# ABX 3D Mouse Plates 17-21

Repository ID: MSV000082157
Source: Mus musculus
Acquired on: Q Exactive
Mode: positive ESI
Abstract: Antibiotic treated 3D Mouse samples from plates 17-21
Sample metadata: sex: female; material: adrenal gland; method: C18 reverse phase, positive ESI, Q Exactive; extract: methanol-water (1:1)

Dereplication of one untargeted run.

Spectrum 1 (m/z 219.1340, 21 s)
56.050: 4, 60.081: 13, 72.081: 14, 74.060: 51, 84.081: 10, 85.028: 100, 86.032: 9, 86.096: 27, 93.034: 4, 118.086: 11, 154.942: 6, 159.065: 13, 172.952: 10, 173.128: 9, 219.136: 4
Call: C9H19N2O4+; most likely C9H18N2O4 as [M+H]+. No structure assigned.
Peaks:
  m/z 219.136 C9H19N2O4+ precursor
  m/z 173.128 C8H17N2O2+
  m/z 159.065 C7H11O4+
  m/z 118.086 C5H12NO2+
  m/z 93.034 C6H5O+
  m/z 86.096 C5H12N+
  m/z 85.028 C4H5O2+
  m/z 84.081 C5H10N+
  m/z 74.060 C3H8NO+
  m/z 72.081 C4H10N+
  m/z 60.081 C3H10N+
  m/z 56.050 C3H6N+

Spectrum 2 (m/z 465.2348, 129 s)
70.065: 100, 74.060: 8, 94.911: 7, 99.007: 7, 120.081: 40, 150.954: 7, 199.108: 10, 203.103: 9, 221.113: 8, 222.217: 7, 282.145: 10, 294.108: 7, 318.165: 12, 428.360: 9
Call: C22H33N4O7+; most likely C22H32N4O7 as [M+H]+. No structure assigned.
Ranked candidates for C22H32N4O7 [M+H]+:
  CC(O)C(NC(=O)C(NC(=O)C1CCCN1C(=O)C(N)Cc1ccccc1)C(C)O)C(=O)O (in silico), p=0.21
  not listed, p=0.79
Peaks:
  m/z 318.165 C13H24N3O6+
  m/z 294.108 C13H16N3O5+
  m/z 282.145 C13H20N3O4+
  m/z 221.113 C8H17N2O5+
  m/z 203.103 C8H15N2O4+
  m/z 199.108 C9H15N2O3+
  m/z 120.081 C8H10N+
  m/z 99.007 C4H3O3+
  m/z 74.060 C3H8NO+
  m/z 70.065 C4H8N+

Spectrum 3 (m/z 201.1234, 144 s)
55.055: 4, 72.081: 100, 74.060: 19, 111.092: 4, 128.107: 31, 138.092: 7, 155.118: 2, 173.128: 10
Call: Composition C9H17N2O3+; not identified further.
Ranked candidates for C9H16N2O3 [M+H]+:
  3-[(1R)-1-hydroxyethyl]-6-propan-2-ylpiperazine-2,5-dione, CC(C)C1NC(=O)C(C(C)O)NC1=O, p=0.18
  not listed, p=0.82
Peaks:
  m/z 173.128 C8H17N2O2+
  m/z 138.092 C8H12NO+
  m/z 128.107 C7H14NO+
  m/z 74.060 C3H8NO+
  m/z 72.081 C4H10N+
  m/z 55.055 C4H7+

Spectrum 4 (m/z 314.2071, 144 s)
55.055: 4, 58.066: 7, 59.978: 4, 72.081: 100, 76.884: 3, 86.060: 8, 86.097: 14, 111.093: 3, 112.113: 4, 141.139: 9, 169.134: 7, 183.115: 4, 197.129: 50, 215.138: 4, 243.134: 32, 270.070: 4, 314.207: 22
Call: Composition C15H28N3O4+; not identified further.
Peaks:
  m/z 314.207 C15H28N3O4+ precursor
  m/z 243.134 C11H19N2O4+
  m/z 197.129 C10H17N2O2+
  m/z 169.134 C9H17N2O+
  m/z 141.139 C8H17N2+
  m/z 86.097 C5H12N+
  m/z 86.060 C4H8NO+
  m/z 72.081 C4H10N+
  m/z 58.066 C3H8N+
  m/z 55.055 C4H7+

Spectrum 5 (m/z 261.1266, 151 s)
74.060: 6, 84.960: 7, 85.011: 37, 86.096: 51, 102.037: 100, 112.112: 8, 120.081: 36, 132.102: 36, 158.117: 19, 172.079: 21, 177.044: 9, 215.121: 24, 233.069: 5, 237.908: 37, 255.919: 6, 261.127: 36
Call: C11H21N2O3S+; most likely C11H20N2O3S as [M+H]+. No structure assigned. Likely class: Carboxylic acids and derivatives.
Peaks:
  m/z 261.127 C11H21N2O3S+ precursor
  m/z 215.121 C10H19N2OS+
  m/z 172.079 C8H14NOS+
  m/z 158.117 C8H16NO2+
  m/z 132.102 C6H14NO2+
  m/z 120.081 C8H10N+
  m/z 112.112 C7H14N+
  m/z 102.037 C4H8NS+
  m/z 86.096 C5H12N+
  m/z 85.011 C4H5S+
  m/z 74.060 C3H8NO+

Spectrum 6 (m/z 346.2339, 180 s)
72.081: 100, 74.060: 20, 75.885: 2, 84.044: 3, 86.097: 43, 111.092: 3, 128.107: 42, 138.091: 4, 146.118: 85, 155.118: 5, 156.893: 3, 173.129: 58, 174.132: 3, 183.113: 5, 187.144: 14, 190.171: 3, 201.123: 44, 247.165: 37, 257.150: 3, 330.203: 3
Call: C16H32N3O5+; most likely C16H31N3O5 as [M+H]+. No structure assigned.
Peaks:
  m/z 247.165 C11H23N2O4+
  m/z 201.123 C9H17N2O3+
  m/z 187.144 C9H19N2O2+
  m/z 183.113 C9H15N2O2+
  m/z 173.129 C8H17N2O2+
  m/z 155.118 C8H15N2O+
  m/z 146.118 C7H16NO2+
  m/z 138.091 C8H12NO+
  m/z 128.107 C7H14NO+
  m/z 86.097 C5H12N+
  m/z 74.060 C3H8NO+
  m/z 72.081 C4H10N+

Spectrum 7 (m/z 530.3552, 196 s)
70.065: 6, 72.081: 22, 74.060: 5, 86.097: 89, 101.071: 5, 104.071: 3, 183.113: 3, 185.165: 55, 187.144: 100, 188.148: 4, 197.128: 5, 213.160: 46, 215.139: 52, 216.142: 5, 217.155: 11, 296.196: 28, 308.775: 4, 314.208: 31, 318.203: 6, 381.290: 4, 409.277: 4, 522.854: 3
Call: C25H48N5O7+; most likely C25H47N5O7 as [M+H]+. No structure assigned.
Peaks:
  m/z 318.203 C14H28N3O5+
  m/z 314.208 C15H28N3O4+
  m/z 296.196 C15H26N3O3+
  m/z 217.155 C10H21N2O3+
  m/z 215.139 C10H19N2O3+
  m/z 213.160 C11H21N2O2+
  m/z 197.128 C10H17N2O2+
  m/z 187.144 C9H19N2O2+
  m/z 185.165 C10H21N2O+
  m/z 101.071 C4H9N2O+
  m/z 86.097 C5H12N+
  m/z 74.060 C3H8NO+
  m/z 72.081 C4H10N+
  m/z 70.065 C4H8N+

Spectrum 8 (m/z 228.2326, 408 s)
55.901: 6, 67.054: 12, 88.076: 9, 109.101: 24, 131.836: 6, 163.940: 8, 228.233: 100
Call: C14H30NO+; most likely C14H29NO as [M+H]+. No structure assigned.
Ranked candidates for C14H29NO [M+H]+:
  Tetradecanamide, CCCCCCCCCCCCCC(N)=O, p=0.48
  not listed, p=0.52
Peaks:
  m/z 228.233 C14H30NO+ precursor
  m/z 109.101 C8H13+
  m/z 88.076 C4H10NO+
  m/z 67.054 C5H7+

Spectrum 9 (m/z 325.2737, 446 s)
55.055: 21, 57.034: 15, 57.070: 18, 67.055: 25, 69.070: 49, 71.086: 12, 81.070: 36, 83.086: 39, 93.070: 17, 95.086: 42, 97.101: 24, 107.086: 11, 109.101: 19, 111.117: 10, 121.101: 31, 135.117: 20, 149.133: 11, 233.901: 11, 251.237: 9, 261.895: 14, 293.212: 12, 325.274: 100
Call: C20H37O3+; most likely C20H38O4 as [M+H-H2O]+. No structure assigned. Likely class: Glycerolipids.
Peaks:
  m/z 325.274 C20H37O3+ precursor
  m/z 251.237 C17H31O+
  m/z 149.133 C11H17+
  m/z 135.117 C10H15+
  m/z 121.101 C9H13+
  m/z 111.117 C8H15+
  m/z 109.101 C8H13+
  m/z 107.086 C8H11+
  m/z 97.101 C7H13+
  m/z 95.086 C7H11+
  m/z 93.070 C7H9+
  m/z 83.086 C6H11+
  m/z 81.070 C6H9+
  m/z 71.086 C5H11+
  m/z 69.070 C5H9+
  m/z 67.055 C5H7+
  m/z 57.070 C4H9+
  m/z 57.034 C3H5O+
  m/z 55.055 C4H7+

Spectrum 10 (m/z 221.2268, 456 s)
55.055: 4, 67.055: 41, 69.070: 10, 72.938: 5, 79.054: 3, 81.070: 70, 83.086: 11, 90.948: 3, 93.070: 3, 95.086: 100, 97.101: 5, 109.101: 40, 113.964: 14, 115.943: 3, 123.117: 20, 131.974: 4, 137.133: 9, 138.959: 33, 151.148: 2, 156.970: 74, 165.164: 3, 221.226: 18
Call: Composition C16H29+; not identified further.
Peaks:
  m/z 221.226 C16H29+ precursor
  m/z 137.133 C10H17+
  m/z 123.117 C9H15+
  m/z 109.101 C8H13+
  m/z 97.101 C7H13+
  m/z 95.086 C7H11+
  m/z 83.086 C6H11+
  m/z 81.070 C6H9+
  m/z 69.070 C5H9+
  m/z 67.055 C5H7+
  m/z 55.055 C4H7+

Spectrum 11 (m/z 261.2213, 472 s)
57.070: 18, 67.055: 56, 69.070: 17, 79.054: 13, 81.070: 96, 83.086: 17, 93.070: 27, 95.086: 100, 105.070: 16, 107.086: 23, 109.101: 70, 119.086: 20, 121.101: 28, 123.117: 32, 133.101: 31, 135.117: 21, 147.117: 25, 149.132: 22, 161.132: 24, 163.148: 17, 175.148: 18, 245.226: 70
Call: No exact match. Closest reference: FA 18:2 ([M+H-H2O]+ 263.2369), shifted by -2.0157 (-H2). Ion formula C18H29O+.
Peaks:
  m/z 175.148 C13H19+
  m/z 163.148 C12H19+
  m/z 161.132 C12H17+
  m/z 149.132 C11H17+
  m/z 147.117 C11H15+
  m/z 135.117 C10H15+
  m/z 133.101 C10H13+
  m/z 123.117 C9H15+
  m/z 121.101 C9H13+
  m/z 119.086 C9H11+
  m/z 109.101 C8H13+
  m/z 107.086 C8H11+
  m/z 105.070 C8H9+
  m/z 95.086 C7H11+
  m/z 93.070 C7H9+
  m/z 83.086 C6H11+
  m/z 81.070 C6H9+
  m/z 79.054 C6H7+

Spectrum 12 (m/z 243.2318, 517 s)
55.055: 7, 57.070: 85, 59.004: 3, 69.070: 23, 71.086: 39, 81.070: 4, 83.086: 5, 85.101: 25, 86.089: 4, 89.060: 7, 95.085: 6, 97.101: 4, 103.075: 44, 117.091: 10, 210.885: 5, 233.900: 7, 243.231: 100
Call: C15H31O2+; most likely C15H30O2 as [M+H]+. No structure assigned.
Ranked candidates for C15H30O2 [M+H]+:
  Methyl tetradecanoate, CCCCCCCCCCCCCC(=O)OC, p=0.10
  not listed, p=0.90
Peaks:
  m/z 243.231 C15H31O2+ precursor
  m/z 117.091 C6H13O2+
  m/z 103.075 C5H11O2+
  m/z 97.101 C7H13+
  m/z 95.085 C7H11+
  m/z 85.101 C6H13+
  m/z 83.086 C6H11+
  m/z 81.070 C6H9+
  m/z 71.086 C5H11+
  m/z 69.070 C5H9+
  m/z 57.070 C4H9+
  m/z 55.055 C4H7+
